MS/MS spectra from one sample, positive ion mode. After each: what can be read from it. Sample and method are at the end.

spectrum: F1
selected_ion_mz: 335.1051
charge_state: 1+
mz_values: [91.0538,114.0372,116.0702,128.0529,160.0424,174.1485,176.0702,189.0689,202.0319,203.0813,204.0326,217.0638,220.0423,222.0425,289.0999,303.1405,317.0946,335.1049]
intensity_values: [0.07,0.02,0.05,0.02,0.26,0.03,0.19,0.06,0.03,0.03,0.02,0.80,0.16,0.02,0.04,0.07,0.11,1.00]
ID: C16H18N2O4S, [M+H]+: Penicillin G or an isomer (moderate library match). O=C1C(N=C(O)Cc2ccccc2)C2SC(C)(C)C(C(=O)O)N12. (Organic acids and derivatives > Carboxylic acids and derivatives). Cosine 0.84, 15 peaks. Retention time: 227 s.
Fragment ions: 91.0538 = C7H7+; 114.0372 = C5H8NS+; 116.0702 = C5H10NO2+; 128.0529 = C6H10NS+; 160.0424 = C6H10NO2S+; 176.0702 = C10H10NO2+; 203.0813 = C11H11N2O2+; 217.0638 = C8H13N2O3S+; 220.0423 = C11H10NO2S+; 289.0999 = C15H17N2O2S+ (loss of CH2O2); 317.0946 = C16H17N2O3S+ (loss of H2O); 335.1049 = precursor

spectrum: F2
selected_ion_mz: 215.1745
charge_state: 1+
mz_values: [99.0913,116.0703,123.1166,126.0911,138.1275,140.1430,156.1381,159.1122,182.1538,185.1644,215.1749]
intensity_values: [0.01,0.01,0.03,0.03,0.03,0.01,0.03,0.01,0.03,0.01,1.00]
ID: Ion formula C11H23N2O2+; adduct and structure open. Likely class: Piperidines. Estimated probability 0.98. Retention time: 233 s.
Fragment ions: 99.0913 = C5H11N2+; 116.0703 = C5H10NO2+ (loss of C6H13N); 123.1166 = C9H15+ (loss of C2H8N2O2); 126.0911 = C7H12NO+ (loss of C4H11NO); 138.1275 = C9H16N+ (loss of C2H7NO2); 140.1430 = C9H18N+ (loss of C2H5NO2); 156.1381 = C9H18NO+ (loss of C2H5NO); 159.1122 = C7H15N2O2+ (loss of C4H8); 185.1644 = C10H21N2O+ (loss of CH2O); 215.1749 = precursor

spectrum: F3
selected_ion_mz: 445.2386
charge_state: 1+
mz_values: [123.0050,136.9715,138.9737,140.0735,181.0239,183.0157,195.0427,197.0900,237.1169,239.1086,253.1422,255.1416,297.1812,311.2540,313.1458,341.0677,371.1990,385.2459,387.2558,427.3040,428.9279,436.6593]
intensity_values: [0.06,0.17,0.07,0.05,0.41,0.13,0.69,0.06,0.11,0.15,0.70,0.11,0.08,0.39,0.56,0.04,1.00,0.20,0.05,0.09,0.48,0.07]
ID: No confident match or formula. Retention time: 242 s.

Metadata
Source: Homo sapiens
MS platform: LTQ Orbitrap Velos
Material: Calu-3 2B4 cells
Treatment: icMERS-CoV infection
Time: 12 hours
Method: lipidomics, positive mode
Title: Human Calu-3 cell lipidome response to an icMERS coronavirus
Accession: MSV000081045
